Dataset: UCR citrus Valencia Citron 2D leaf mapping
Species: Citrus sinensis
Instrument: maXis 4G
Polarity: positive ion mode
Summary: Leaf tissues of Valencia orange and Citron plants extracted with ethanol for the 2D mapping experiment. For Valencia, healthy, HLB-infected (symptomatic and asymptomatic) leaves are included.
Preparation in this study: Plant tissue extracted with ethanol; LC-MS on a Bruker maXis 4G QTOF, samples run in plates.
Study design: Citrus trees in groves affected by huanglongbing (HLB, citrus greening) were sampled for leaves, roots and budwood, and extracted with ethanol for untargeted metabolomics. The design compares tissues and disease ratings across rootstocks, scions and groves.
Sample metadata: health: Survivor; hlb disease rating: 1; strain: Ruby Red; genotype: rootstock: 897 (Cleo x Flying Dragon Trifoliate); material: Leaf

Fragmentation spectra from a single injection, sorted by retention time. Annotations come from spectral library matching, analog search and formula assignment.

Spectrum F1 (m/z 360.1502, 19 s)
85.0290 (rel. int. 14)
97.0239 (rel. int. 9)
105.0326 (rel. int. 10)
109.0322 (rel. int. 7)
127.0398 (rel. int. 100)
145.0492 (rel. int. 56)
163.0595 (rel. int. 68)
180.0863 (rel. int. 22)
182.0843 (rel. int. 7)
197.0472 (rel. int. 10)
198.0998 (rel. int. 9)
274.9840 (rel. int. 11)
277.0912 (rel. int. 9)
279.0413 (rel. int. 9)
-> The ion is C12H26NO11+.
Peak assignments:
  85.0290: C4H5O2+
  105.0326: C7H5O+
  127.0398: C6H7O3+
  145.0492: C6H9O4+
  163.0595: C6H11O5+
  180.0863: C6H14NO5+
  277.0912: C11H17O8+

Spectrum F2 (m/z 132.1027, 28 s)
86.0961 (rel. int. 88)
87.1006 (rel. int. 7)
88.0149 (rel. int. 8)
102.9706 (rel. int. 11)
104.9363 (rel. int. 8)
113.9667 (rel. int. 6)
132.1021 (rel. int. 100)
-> Ion C6H14NO2+, likely [M+H]+ of C6H13NO2; structure open. Class: Carboxylic acids and derivatives.
Possible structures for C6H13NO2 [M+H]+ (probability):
  Leucine, CC(C)CC(N)C(=O)O (35%)
  not listed (65%)
Peak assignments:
  86.0961: C5H12N+
  132.1021: precursor

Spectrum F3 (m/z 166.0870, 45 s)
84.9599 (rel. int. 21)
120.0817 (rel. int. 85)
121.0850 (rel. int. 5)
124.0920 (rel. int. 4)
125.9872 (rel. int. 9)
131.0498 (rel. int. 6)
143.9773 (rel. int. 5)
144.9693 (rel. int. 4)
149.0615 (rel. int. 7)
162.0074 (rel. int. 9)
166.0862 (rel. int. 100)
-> [M+H]+ of C9H11NO2: Phenylalanine, NC(Cc1ccccc1)C(=O)O. Class: Carboxylic acids and derivatives.
Possible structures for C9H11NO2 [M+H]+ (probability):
  Phenylalanine, NC(Cc1ccccc1)C(=O)O (97%)
  not listed (3%)
Peak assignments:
  120.0817: C8H10N+ phenylalanine immonium
  131.0498: C9H7O+
  166.0862: precursor

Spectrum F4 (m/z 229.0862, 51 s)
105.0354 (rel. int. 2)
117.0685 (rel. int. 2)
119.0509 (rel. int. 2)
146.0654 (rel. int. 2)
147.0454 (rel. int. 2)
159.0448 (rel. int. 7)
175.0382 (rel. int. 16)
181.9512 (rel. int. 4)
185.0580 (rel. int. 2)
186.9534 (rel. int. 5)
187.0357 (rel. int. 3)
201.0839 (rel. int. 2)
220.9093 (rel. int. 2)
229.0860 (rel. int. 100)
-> The ion is C14H13O3+. Class: Coumarins and derivatives.
Possible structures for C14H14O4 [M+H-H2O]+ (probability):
  Marmesin, CC(C)(O)C1Cc2cc3ccc(=O)oc3cc2O1 (10%)
  Aegelinol, CC1(C)Oc2cc3oc(=O)ccc3cc2CC1O (3%)
  not listed (87%)
Peak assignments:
  117.0685: C9H9+
  147.0454: C9H7O2+
  159.0448: C10H7O2+
  175.0382: C10H7O3+
  185.0580: C12H9O2+
  229.0860: precursor

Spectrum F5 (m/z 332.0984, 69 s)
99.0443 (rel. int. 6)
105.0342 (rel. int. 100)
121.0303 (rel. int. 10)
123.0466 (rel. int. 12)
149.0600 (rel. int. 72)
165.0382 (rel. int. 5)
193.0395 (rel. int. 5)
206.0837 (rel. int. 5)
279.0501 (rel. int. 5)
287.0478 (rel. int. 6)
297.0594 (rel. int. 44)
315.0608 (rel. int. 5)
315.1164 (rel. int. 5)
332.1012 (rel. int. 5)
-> Ion C13H18NO9+, likely [M+NH4]+ of C13H14O9; structure open.
Possible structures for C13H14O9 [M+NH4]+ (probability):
  2-benzoyloxy-3,4,5-trihydroxyhexanedioic acid, O=C(OC(C(=O)O)C(O)C(O)C(O)C(=O)O)c1ccccc1 (50%)
  O=C(OC(C(O)C(=O)O)C(O)C(O)C(=O)O)c1ccccc1 (in silico) (4%)
  not listed (46%)
Peak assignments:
  99.0443: C5H7O2+
  105.0342: C7H5O+
  149.0600: C9H9O2+
  165.0382: C5H9O6+
  279.0501: C13H11O7+
  297.0594: C13H13O8+
  332.1012: precursor

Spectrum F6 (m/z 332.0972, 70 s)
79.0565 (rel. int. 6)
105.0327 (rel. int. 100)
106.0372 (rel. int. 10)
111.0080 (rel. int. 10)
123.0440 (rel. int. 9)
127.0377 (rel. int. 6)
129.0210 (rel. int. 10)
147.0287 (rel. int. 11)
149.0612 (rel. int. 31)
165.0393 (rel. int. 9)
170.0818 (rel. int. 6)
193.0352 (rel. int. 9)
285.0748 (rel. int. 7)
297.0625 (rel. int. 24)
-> Ion C13H18NO9+, likely [M+NH4]+ of C13H14O9; structure open.
Possible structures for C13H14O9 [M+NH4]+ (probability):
  2-benzoyloxy-3,4,5-trihydroxyhexanedioic acid, O=C(OC(C(=O)O)C(O)C(O)C(O)C(=O)O)c1ccccc1 (50%)
  O=C(OC(C(O)C(=O)O)C(O)C(O)C(=O)O)c1ccccc1 (in silico) (4%)
  not listed (46%)
Peak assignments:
  105.0327: C7H5O+
  111.0080: C5H3O3+
  123.0440: C7H7O2+
  127.0377: C6H7O3+
  147.0287: C5H7O5+
  165.0393: C5H9O6+
  170.0818: C8H12NO3+
  193.0352: C6H9O7+
  297.0625: C13H13O8+

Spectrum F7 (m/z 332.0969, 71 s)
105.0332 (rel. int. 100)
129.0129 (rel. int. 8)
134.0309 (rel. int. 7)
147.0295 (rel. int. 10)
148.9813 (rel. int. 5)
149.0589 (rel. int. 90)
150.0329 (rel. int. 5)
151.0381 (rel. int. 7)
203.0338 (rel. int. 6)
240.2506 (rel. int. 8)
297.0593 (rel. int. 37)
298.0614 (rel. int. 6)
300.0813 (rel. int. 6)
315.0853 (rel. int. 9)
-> Ion C13H18NO9+, likely [M+NH4]+ of C13H14O9; structure open.
Possible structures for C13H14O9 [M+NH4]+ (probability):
  2-benzoyloxy-3,4,5-trihydroxyhexanedioic acid, O=C(OC(C(=O)O)C(O)C(O)C(O)C(=O)O)c1ccccc1 (50%)
  O=C(OC(C(O)C(=O)O)C(O)C(O)C(=O)O)c1ccccc1 (in silico) (4%)
  not listed (46%)
Peak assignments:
  105.0332: C7H5O+
  147.0295: C5H7O5+
  149.0589: C9H9O2+
  151.0381: C8H7O3+
  203.0338: C11H7O4+
  297.0593: C13H13O8+

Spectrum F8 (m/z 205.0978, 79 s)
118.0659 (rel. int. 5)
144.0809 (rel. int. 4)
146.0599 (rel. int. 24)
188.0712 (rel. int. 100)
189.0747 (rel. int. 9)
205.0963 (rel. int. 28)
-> Neutral formula C11H12N2O2 ([M+H]+); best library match Tryptophan, SMILES NC(Cc1c[nH]c2ccccc12)C(=O)O. Ambiguous: O=C(O)CNCc1c[nH]c2ccccc12 fits too.
Peak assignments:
  118.0659: C8H8N+
  144.0809: C10H10N+
  146.0599: C9H8NO+
  188.0712: C11H10NO2+
  205.0963: precursor

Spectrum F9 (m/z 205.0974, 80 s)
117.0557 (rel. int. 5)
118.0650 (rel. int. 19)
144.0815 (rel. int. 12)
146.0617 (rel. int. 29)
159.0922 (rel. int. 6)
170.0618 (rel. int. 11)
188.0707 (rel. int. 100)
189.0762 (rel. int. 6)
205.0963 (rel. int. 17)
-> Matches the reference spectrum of Tryptophan. Formula C11H12N2O2, ion [M+H]+, structure NC(Cc1c[nH]c2ccccc12)C(=O)O. The spectrum does not separate it from O=C(O)CNCc1c[nH]c2ccccc12.
Peak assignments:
  118.0650: C8H8N+
  144.0815: C10H10N+
  159.0922: C10H11N2+
  188.0707: C11H10NO2+
  205.0963: precursor

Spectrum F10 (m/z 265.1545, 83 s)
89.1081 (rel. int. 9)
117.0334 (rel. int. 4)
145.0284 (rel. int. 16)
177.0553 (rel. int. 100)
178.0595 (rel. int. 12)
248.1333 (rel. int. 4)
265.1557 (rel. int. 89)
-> Level 2: Feruloylputrescine | C14H20N2O3 | [M+H]+ | COc1cc(C=CC(=O)NCCCCN)ccc1O.
Peak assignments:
  89.1081: C4H13N2+ from *NCCCCN
  117.0334: C8H5O+
  145.0284: C9H5O2+
  177.0553: C10H9O3+ feruloyl acylium
  265.1557: precursor

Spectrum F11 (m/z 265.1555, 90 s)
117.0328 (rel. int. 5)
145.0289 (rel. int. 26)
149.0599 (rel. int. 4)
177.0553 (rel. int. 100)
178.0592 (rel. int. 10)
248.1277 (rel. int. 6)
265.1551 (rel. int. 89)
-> Feruloylputrescine, C14H20N2O3, [M+H]+, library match (level 2). SMILES COc1cc(C=CC(=O)NCCCCN)ccc1O.
Peak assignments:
  117.0328: C8H5O+
  145.0289: C9H5O2+
  149.0599: C9H9O2+ from *C=Cc1ccc(O)c(OC)c1
  177.0553: C10H9O3+ feruloyl acylium
  248.1277: C14H18NO3+
  265.1551: precursor

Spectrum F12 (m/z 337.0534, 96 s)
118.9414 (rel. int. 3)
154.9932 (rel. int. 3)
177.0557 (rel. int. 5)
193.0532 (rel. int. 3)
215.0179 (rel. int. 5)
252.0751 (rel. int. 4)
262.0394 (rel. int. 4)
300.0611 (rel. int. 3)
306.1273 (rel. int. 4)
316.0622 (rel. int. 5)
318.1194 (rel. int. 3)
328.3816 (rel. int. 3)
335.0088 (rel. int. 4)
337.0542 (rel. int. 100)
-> Unassigned.

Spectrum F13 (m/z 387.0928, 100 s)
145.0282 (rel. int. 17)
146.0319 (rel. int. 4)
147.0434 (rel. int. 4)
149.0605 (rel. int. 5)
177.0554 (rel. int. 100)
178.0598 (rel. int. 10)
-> Ion C16H19O11+, likely [M+H]+ of C16H18O11; structure open.
Possible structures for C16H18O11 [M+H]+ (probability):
  O-Feruloylgalactaric acid, COc1cc(C=CC(=O)OC(C(=O)O)C(O)C(O)C(O)C(=O)O)ccc1O (30%)
  not listed (70%)
Peak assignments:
  145.0282: C9H5O2+
  147.0434: C9H7O2+
  149.0605: C9H9O2+
  177.0554: C10H9O3+

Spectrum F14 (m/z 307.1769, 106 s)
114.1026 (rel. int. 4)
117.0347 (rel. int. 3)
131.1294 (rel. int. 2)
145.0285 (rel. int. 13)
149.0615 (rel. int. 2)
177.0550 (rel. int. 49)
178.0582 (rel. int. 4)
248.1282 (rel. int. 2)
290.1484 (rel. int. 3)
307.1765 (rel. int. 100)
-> Feruloyl agmatine, C15H22N4O3, [M+H]+, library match (level 2). SMILES COc1cc(C=CC(=O)NCCCCN=C(N)N)ccc1O. (Cinnamic acids and derivatives).
Peak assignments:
  114.1026: C5H12N3+ from *CCCCN=C(N)N
  117.0347: C8H5O+
  131.1294: C5H15N4+ from *NCCCCN=C(N)N
  145.0285: C9H5O2+
  177.0550: C10H9O3+ feruloyl acylium
  248.1282: C14H18NO3+ from *CCCCNC(=O)C=Cc1ccc(O)c(OC)c1
  290.1484: C15H20N3O3+
  307.1765: precursor

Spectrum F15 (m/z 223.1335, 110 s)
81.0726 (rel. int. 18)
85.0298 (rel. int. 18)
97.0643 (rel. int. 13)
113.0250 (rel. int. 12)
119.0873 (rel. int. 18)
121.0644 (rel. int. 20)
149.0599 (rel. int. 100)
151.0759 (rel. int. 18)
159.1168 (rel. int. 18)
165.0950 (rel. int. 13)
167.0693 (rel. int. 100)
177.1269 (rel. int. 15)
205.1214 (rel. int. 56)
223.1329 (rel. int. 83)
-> The ion is C13H19O3+.
Peak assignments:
  85.0298: C4H5O2+
  97.0643: C6H9O+
  121.0644: C8H9O+
  149.0599: C9H9O2+
  151.0759: C9H11O2+
  159.1168: C12H15+
  167.0693: C9H11O3+
  177.1269: C12H17O+
  205.1214: C13H17O2+
  223.1329: precursor

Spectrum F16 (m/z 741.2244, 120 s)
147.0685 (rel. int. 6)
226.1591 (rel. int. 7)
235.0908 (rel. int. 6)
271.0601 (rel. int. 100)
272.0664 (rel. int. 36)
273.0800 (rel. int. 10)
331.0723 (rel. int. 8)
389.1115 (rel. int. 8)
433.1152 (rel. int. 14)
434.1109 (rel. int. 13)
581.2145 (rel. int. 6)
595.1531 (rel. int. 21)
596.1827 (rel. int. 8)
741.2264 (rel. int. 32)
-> Ion C33H41O19+, likely [M+H]+ of C33H40O19; structure open.
Peak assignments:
  271.0601: C15H11O5+
  273.0800: C8H17O10+
  595.1531: C23H31O18+
  741.2264: precursor

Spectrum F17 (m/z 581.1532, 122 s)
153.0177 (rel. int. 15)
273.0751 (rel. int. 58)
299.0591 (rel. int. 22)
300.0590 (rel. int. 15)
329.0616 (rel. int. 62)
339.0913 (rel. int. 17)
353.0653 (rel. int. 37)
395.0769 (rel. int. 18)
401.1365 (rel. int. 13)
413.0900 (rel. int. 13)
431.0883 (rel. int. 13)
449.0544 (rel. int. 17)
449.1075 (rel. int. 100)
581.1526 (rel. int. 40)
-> The ion is C26H29O15+. Class: Flavonoids.
Peak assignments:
  153.0177: C7H5O4+
  273.0751: C15H13O5+
  299.0591: C9H15O11+
  339.0913: C12H19O11+
  353.0653: C19H13O7+
  401.1365: C25H21O5+
  449.0544: C16H17O15+
  449.1075: C21H21O11+
  581.1526: precursor

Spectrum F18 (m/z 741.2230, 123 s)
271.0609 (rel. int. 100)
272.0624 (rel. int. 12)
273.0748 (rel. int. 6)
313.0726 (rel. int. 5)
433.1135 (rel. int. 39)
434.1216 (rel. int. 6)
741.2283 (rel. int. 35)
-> The ion is C33H41O19+. Class: Flavonoids.
Possible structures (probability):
  Pelargonidin 3-robinobioside-5-glucoside, CC1OC(OCC2OC(Oc3cc4c(OC5OC(CO)C(O)C(O)C5O)cc(O)cc4[o+]c3-c3ccc(O)cc3)C(O)C(O)C2O)C(O)C(O)C1O as [M]+ (15%)
  CC1OC(OC2C(Oc3cc(O)c4c(=O)cc(-c5ccc(OC6OC(CO)C(O)C(O)C6O)cc5)oc4c3)OC(CO)C(O)C2O)C(O)C(O)C1O as [M+H]+ (6%)
  CC1OC(OCC2OC(Oc3cc4c(O)cc(OC5OC(CO)C(O)C(O)C5O)cc4[o+]c3-c3ccc(O)cc3)C(O)C(O)C2O)C(O)C(O)C1O as [M]+ (3%)
  not listed (76%)
Peak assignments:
  271.0609: C15H11O5+
  273.0748: C15H13O5+
  313.0726: C17H13O6+
  433.1135: C21H21O10+
  741.2283: precursor

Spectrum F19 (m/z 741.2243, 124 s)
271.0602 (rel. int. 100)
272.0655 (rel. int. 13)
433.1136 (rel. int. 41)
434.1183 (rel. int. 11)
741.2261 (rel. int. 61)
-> The ion is C33H41O19+.
Possible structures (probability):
  Pelargonidin 3-robinobioside-5-glucoside, CC1OC(OCC2OC(Oc3cc4c(OC5OC(CO)C(O)C(O)C5O)cc(O)cc4[o+]c3-c3ccc(O)cc3)C(O)C(O)C2O)C(O)C(O)C1O as [M]+ (15%)
  CC1OC(OC2C(Oc3cc(O)c4c(=O)cc(-c5ccc(OC6OC(CO)C(O)C(O)C6O)cc5)oc4c3)OC(CO)C(O)C2O)C(O)C(O)C1O as [M+H]+ (6%)
  CC1OC(OCC2OC(Oc3cc4c(O)cc(OC5OC(CO)C(O)C(O)C5O)cc4[o+]c3-c3ccc(O)cc3)C(O)C(O)C2O)C(O)C(O)C1O as [M]+ (3%)
  not listed (76%)
Peak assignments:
  271.0602: C15H11O5+
  433.1136: C21H21O10+
  741.2261: precursor

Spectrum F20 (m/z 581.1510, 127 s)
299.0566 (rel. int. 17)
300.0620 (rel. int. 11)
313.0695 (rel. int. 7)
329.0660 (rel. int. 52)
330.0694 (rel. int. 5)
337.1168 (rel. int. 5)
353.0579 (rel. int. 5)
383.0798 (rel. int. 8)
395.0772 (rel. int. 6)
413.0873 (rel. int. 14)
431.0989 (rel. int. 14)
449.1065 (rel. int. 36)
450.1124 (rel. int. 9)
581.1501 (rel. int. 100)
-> Tentative: 2''-O-beta-D-Xylopyranosylorientin (C26H28O15, [M+H]+), C1(CO)OC(c2c(O)cc(O)c3c(=O)cc(-c4ccc(O)c(O)c4)oc23)C(OC2OCC(O)C(O)C2O)C(O)C1O, or a close isomer. Belongs to Phenylpropanoids and polyketides / Flavonoids.
Peak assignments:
  299.0566: C16H11O6+
  313.0695: C17H13O6+
  329.0660: C17H13O7+
  383.0798: C13H19O13+
  413.0873: C21H17O9+
  449.1065: C21H21O11+
  581.1501: precursor

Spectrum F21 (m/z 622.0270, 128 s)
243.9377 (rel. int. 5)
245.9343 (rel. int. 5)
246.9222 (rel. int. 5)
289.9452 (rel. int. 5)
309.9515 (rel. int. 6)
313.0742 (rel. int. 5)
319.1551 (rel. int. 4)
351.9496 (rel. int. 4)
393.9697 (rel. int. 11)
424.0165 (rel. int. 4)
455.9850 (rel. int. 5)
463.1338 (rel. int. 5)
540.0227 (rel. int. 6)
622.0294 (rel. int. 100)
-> Unassigned.

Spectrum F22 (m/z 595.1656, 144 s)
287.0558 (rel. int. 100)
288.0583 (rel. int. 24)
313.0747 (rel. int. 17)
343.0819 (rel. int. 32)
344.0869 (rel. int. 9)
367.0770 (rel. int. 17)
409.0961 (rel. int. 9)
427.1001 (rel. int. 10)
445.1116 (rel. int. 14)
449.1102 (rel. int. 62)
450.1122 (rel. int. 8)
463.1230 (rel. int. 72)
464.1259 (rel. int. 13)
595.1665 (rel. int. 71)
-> Formula C27H30O15, ion [M+H]+. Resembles kaempferol-3-O-rutinoside (c1(O)ccc(-c2oc3cc(O)cc(O)c3c(=O)c2OC2OC(COC3OC(C)C(O)C(O)C3O)C(O)C(O)C2O)cc1) but not peak for peak; possibly an isomer.
Peak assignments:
  287.0558: C15H11O6+
  449.1102: C21H21O11+
  463.1230: C22H23O11+
  595.1665: precursor

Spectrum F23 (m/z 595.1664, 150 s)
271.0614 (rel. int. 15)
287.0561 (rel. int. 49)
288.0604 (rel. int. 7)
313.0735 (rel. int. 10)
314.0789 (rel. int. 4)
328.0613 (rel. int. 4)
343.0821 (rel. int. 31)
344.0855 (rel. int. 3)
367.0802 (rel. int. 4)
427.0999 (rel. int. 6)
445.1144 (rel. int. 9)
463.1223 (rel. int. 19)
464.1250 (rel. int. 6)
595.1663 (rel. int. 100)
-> The ion is C27H31O15+.
Peak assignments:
  271.0614: C15H11O5+
  287.0561: C15H11O6+
  313.0735: C10H17O11+
  343.0821: C18H15O7+
  367.0802: C20H15O7+
  427.0999: C22H19O9+
  463.1223: C22H23O11+
  595.1663: precursor

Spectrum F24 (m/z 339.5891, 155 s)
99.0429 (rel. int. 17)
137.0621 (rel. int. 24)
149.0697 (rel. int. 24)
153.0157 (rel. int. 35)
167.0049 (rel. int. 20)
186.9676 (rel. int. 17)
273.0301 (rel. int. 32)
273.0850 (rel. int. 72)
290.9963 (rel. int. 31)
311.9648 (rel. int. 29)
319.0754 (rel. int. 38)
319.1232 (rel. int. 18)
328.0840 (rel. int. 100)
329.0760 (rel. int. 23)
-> Unknown.

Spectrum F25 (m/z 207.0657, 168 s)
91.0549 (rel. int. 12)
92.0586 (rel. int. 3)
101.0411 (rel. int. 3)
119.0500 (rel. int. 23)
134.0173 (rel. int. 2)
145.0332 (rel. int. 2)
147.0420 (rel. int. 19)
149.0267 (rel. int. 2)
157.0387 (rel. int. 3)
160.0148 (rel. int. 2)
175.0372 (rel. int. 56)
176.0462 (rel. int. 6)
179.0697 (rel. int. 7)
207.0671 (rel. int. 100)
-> The ion is C11H11O4+.
Peak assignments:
  91.0549: C7H7+
  119.0500: C8H7O+
  175.0372: C10H7O3+
  179.0697: C10H11O3+
  207.0671: precursor

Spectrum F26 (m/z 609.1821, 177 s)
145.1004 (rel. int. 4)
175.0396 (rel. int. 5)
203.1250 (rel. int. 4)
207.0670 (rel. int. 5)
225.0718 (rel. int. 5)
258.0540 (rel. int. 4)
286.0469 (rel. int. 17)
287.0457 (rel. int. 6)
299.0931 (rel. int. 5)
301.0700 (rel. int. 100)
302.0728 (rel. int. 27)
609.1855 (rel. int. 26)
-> The ion is C28H33O15+.
Possible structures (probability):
  Diosmin, COc1ccc(-c2cc(=O)c3c(O)cc(OC4OC(COC5OC(C)C(O)C(O)C5O)C(O)C(O)C4O)cc3o2)cc1O as [M+H]+ (17%)
  Diosmetin-7-O-neohesperidoside, COc1ccc(-c2cc(=O)c3c(O)cc(OC4OC(CO)C(O)C(O)C4OC4OC(C)C(O)C(O)C4O)cc3o2)cc1O as [M+H]+ (7%)
  COc1cc(-c2[o+]c3cc(O)cc(O)c3cc2OC2OC(COC3OC(C)C(O)C(O)C3O)C(O)C(O)C2O)ccc1O as [M]+ (6%)
  COc1cc(-c2[o+]c3cc(O)cc(O)c3cc2OC2OC(CO)C(O)C(O)C2OC2OC(C)C(O)C(O)C2O)ccc1O as [M]+ (5%)
  7-O-[alpha-rhamnosyl-(1->2)-glucosyl]chrysoeriol, COc1cc(-c2cc(=O)c3c(O)cc(OC4OC(CO)C(O)C(O)C4OC4OC(C)C(O)C(O)C4O)cc3o2)ccc1O as [M+H]+ (5%)
  not listed (60%)
Peak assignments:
  145.1004: C11H13+
  175.0396: C10H7O3+
  299.0931: C17H15O5+
  301.0700: C16H13O6+
  609.1855: precursor

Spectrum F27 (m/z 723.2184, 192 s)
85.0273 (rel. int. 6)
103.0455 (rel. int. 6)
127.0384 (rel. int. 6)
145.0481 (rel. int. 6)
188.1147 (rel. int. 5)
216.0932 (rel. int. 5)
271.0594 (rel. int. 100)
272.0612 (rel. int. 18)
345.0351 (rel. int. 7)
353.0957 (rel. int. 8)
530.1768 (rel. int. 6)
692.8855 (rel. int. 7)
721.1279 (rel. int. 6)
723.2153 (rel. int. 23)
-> No confident match or formula.

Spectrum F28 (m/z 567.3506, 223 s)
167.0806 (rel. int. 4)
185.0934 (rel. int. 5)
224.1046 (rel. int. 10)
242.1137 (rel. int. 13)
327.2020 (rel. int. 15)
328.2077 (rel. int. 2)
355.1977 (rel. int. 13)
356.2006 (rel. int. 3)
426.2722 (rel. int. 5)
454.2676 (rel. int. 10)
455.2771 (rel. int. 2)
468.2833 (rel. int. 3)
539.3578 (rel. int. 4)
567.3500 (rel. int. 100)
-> Ion C27H47N6O7+, likely [M+H]+ of C27H46N6O7; structure open. Class: Carboxylic acids and derivatives.
Possible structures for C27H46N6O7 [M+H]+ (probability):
  Cyclo(glycylleucylvalylleucylprolylseryl), CC(C)CC1N=C(O)C(C(C)C)N=C(O)C(CC(C)C)N=C(O)CN=C(O)C(CO)N=C(O)C2CCCN2C1=O (9%)
  CCC(C)C1NC(=O)CNC(=O)C(CO)NC(=O)C2CCCN2C(=O)C(C(C)CC)NC(=O)C(C(C)C)NC1=O (in silico) (6%)
  not listed (85%)
Peak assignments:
  167.0806: C8H11N2O2+
  185.0934: C8H13N2O3+
  242.1137: C10H16N3O4+
  327.2020: C15H27N4O4+
  355.1977: C16H27N4O5+
  468.2833: C22H38N5O6+
  539.3578: C26H47N6O6+
  567.3500: precursor

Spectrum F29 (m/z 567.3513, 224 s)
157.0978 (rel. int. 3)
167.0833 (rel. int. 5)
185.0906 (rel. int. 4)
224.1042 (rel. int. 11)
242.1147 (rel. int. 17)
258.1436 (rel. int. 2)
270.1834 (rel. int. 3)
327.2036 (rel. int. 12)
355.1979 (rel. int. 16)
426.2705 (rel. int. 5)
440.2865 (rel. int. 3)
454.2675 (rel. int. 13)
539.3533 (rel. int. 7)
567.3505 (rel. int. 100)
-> Ion C27H47N6O7+, likely [M+H]+ of C27H46N6O7; structure open. Class: Carboxylic acids and derivatives.
Possible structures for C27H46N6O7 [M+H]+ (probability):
  Cyclo(glycylleucylvalylleucylprolylseryl), CC(C)CC1N=C(O)C(C(C)C)N=C(O)C(CC(C)C)N=C(O)CN=C(O)C(CO)N=C(O)C2CCCN2C1=O (9%)
  CCC(C)C1NC(=O)CNC(=O)C(CO)NC(=O)C2CCCN2C(=O)C(C(C)CC)NC(=O)C(C(C)C)NC1=O (in silico) (6%)
  not listed (85%)
Peak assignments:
  157.0978: C7H13N2O2+
  258.1436: C11H20N3O4+
  355.1979: C16H27N4O5+
  426.2705: C20H36N5O5+
  539.3533: C26H47N6O6+
  567.3505: precursor

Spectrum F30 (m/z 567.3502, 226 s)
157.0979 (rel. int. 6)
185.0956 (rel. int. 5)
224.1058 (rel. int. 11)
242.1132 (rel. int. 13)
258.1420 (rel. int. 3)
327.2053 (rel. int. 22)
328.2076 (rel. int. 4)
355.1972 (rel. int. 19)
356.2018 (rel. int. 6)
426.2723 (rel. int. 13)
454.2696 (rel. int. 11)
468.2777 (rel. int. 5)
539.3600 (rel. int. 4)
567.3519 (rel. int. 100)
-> Ion C27H47N6O7+, likely [M+H]+ of C27H46N6O7; structure open. Class: Carboxylic acids and derivatives.
Possible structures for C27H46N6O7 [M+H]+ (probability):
  Cyclo(glycylleucylvalylleucylprolylseryl), CC(C)CC1N=C(O)C(C(C)C)N=C(O)C(CC(C)C)N=C(O)CN=C(O)C(CO)N=C(O)C2CCCN2C1=O (9%)
  CCC(C)C1NC(=O)CNC(=O)C(CO)NC(=O)C2CCCN2C(=O)C(C(C)CC)NC(=O)C(C(C)C)NC1=O (in silico) (6%)
  not listed (85%)
Peak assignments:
  157.0979: C7H13N2O2+
  185.0956: C13H13O+
  224.1058: C15H14NO+
  242.1132: C10H16N3O4+
  258.1420: C6H20N5O6+
  355.1972: C16H27N4O5+
  468.2777: C22H38N5O6+
  567.3519: precursor

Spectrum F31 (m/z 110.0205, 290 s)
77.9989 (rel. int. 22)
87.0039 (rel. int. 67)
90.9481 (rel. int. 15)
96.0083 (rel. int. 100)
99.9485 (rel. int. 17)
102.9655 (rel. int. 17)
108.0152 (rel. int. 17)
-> No annotation.

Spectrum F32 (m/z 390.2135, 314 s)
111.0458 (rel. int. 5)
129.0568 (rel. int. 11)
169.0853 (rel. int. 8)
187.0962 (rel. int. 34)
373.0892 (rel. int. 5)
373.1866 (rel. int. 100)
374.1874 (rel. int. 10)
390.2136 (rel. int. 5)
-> Ion C18H32NO8+, likely [M+NH4]+ of C18H28O8; structure open.
Possible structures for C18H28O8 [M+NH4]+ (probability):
  O=C1CCCCC(=O)OCCCOC(=O)CCCCC(=O)OCCCO1 (in silico) (9%)
  CC1COC(=O)CCCCC(=O)OC(C)COC(=O)CCCCC(=O)O1 (in silico) (5%)
  CC1COC(=O)CCCCC(=O)OCC(C)OC(=O)CCCCC(=O)O1 (in silico) (3%)
  not listed (83%)
Peak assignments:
  169.0853: C9H13O3+
  187.0962: C9H15O4+
  373.1866: C18H29O8+
  390.2136: precursor

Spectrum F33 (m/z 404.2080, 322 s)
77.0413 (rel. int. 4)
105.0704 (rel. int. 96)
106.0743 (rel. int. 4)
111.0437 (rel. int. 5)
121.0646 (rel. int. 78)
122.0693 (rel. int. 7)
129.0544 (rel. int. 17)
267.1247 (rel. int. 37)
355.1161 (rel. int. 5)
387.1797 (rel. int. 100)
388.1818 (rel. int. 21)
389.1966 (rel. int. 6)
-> The ion is C22H30NO6+.
Peak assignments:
  105.0704: C8H9+
  111.0437: C6H7O2+
  121.0646: C8H9O+
  129.0544: C6H9O3+
  387.1797: C22H27O6+
